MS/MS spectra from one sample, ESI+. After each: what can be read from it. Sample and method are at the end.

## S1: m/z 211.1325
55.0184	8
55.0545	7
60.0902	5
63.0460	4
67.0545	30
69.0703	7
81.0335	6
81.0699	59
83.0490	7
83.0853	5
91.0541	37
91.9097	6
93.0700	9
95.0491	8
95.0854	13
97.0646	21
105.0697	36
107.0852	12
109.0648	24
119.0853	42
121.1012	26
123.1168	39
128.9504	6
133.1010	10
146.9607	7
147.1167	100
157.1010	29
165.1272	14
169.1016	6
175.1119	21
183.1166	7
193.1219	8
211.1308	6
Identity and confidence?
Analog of FA 12:2;O2; mass difference -18.0106, -H2O. That gives C12H19O3+. Reads as water lost: an anhydro form, or an in-source dehydration ion of the same compound. The link is tentative. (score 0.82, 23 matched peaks). RT = 5.0 min.
Peaks: 211.1308 C12H19O3+ precursor | 193.1219 C12H17O2+ (H2O lost) | 175.1119 C12H15O+ (2 H2O lost) | 165.1272 C11H17O+ (CH2O2 lost) | 157.1010 C12H13+ (3 H2O lost) | 147.1167 C11H15+ (CH2O2 + H2O lost) | 133.1010 C10H13+ (C2H6O3 lost) | 123.1168 C9H15+ (C3H4O3 lost) | 121.1012 C9H13+ (C3H6O3 lost) | 119.0853 C9H11+ (C3H8O3 lost) | 109.0648 C7H9O+ | 107.0852 C8H11+ | 105.0697 C8H9+ | 97.0646 C6H9O+ | 95.0854 C7H11+ | 95.0491 C6H7O+ | 93.0700 C7H9+ | 91.0541 C7H7+ | 83.0853 C6H11+ | 83.0490 C5H7O+ | 81.0699 C6H9+ | 69.0703 C5H9+ | 67.0545 C5H7+ | 55.0545 C4H7+ | 55.0184 C3H3O+

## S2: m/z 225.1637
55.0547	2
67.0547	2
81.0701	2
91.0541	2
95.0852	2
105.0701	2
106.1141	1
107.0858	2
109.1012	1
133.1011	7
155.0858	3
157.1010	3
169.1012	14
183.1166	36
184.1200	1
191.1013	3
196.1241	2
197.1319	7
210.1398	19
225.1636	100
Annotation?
The ion is C17H21+. RT = 5.8 min.
Peaks: 225.1636 C17H21+ precursor | 210.1398 C16H18+• | 197.1319 C15H17+ (C2H4 lost) | 183.1166 C14H15+ (C3H6 lost) | 169.1012 C13H13+ (C4H8 lost) | 157.1010 C12H13+ (C5H8 lost) | 155.0858 C12H11+ (C5H10 lost) | 133.1011 C10H13+ (C7H8 lost) | 109.1012 C8H13+ | 107.0858 C8H11+ | 105.0701 C8H9+ | 95.0852 C7H11+ | 91.0541 C7H7+ | 81.0701 C6H9+ | 67.0547 C5H7+ | 55.0547 C4H7+

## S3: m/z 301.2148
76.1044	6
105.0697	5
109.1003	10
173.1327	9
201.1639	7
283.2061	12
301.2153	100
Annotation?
The ion is C20H29O2+. RT = 5.8 min.
Peaks: 301.2153 C20H29O2+ precursor | 283.2061 C20H27O+ (H2O lost) | 201.1639 C15H21+ | 173.1327 C13H17+ | 109.1003 C8H13+ | 105.0697 C8H9+

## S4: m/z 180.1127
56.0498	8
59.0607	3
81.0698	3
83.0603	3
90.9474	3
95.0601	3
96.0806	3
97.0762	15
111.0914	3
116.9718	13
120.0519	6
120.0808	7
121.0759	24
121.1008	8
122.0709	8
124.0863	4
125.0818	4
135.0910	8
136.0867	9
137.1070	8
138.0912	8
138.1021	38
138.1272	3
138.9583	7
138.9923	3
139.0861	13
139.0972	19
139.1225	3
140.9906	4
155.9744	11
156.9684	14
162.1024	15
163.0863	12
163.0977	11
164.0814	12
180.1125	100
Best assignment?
The ion is C9H14N3O+. RT = 11.8 min.
Peaks: 180.1125 C9H14N3O+ precursor | 164.0814 C8H10N3O+ (CH4 lost) | 163.0863 C9H11N2O+ (NH3 lost) | 162.1024 C9H12N3+ (H2O lost) | 139.0861 C7H11N2O+ (C2H3N lost) | 138.1021 C7H12N3+ (C2H2O lost) | 138.0912 C8H12NO+ (CH2N2 lost) | 137.1070 C8H13N2+ (HNCO lost) | 136.0867 C7H10N3+ (C2H4O lost) | 135.0910 C8H11N2+ (CH3NO lost) | 124.0863 C6H10N3+ (C3H4O lost) | 122.0709 C6H8N3+ (C3H6O lost) | 121.0759 C7H9N2+ (C2H5NO lost) | 120.0808 C8H10N+ (CH4N2O lost) | 111.0914 C6H11N2+ (C3H3NO lost) | 97.0762 C5H9N2+ (C4H5NO lost) | 96.0806 C6H10N+ (C3H4N2O lost) | 95.0601 C5H7N2+ (C4H7NO lost) | 83.0603 C4H7N2+ (C5H7NO lost) | 81.0698 C6H9+ (C3H5N3O lost) | 59.0607 C2H7N2+ | 56.0498 C3H6N+

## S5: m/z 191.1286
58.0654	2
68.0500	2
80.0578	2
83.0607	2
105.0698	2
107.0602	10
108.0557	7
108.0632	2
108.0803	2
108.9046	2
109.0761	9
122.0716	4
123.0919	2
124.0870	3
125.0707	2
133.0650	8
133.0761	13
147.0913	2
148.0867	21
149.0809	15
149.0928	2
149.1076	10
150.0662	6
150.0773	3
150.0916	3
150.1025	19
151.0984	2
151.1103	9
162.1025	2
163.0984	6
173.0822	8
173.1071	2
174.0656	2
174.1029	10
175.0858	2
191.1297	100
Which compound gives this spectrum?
The ion is C10H15N4+. RT = 11.8 min.
Peaks: 191.1297 C10H15N4+ precursor | 174.1029 C10H12N3+ (NH3 lost) | 163.0984 C8H11N4+ (C2H4 lost) | 162.1025 C9H12N3+ (CH3N lost) | 151.1103 C8H13N3+• | 151.0984 C7H11N4+ (C3H4 lost) | 150.1025 C8H12N3+ (C2H3N lost) | 149.1076 C9H13N2+ (CH2N2 lost) | 148.0867 C8H10N3+ (C2H5N lost) | 147.0913 C9H11N2+ (CH4N2 lost) | 133.0761 C8H9N2+ (C2H6N2 lost) | 124.0870 C6H10N3+ (C4H5N lost) | 123.0919 C7H11N2+ (C3H4N2 lost) | 122.0716 C6H8N3+ (C4H7N lost) | 109.0761 C6H9N2+ (C4H6N2 lost) | 108.0803 C7H10N+ (C3H5N3 lost) | 108.0557 C5H6N3+ (C5H9N lost) | 107.0602 C6H7N2+ (C4H8N2 lost) | 105.0698 C8H9+ (C2H6N4 lost) | 83.0607 C4H7N2+ | 68.0500 C4H6N+ | 58.0654 C3H8N+

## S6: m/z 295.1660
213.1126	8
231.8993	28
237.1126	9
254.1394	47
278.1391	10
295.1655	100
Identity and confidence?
The ion is C16H19N6+. RT = 12.0 min.
Peaks: 295.1655 C16H19N6+ precursor | 278.1391 C16H16N5+ (NH3 lost) | 254.1394 C14H16N5+ (C2H3N lost) | 237.1126 C14H13N4+ (C2H6N2 lost) | 213.1126 C12H13N4+ (C4H6N2 lost)

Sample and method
Sample origin: Mus musculus
MS platform: Q Exactive
Time: pre sleep deprivation
Treatment: MV
Strain: C57BL/6N
Material: stool
Latitude and longitude as deposited: 42.06 N, 87.67 W
Method: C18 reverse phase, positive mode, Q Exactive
Extract: methanol-water (1:1)
Sleep: ad libitum
Project: ONR Primary - Stool
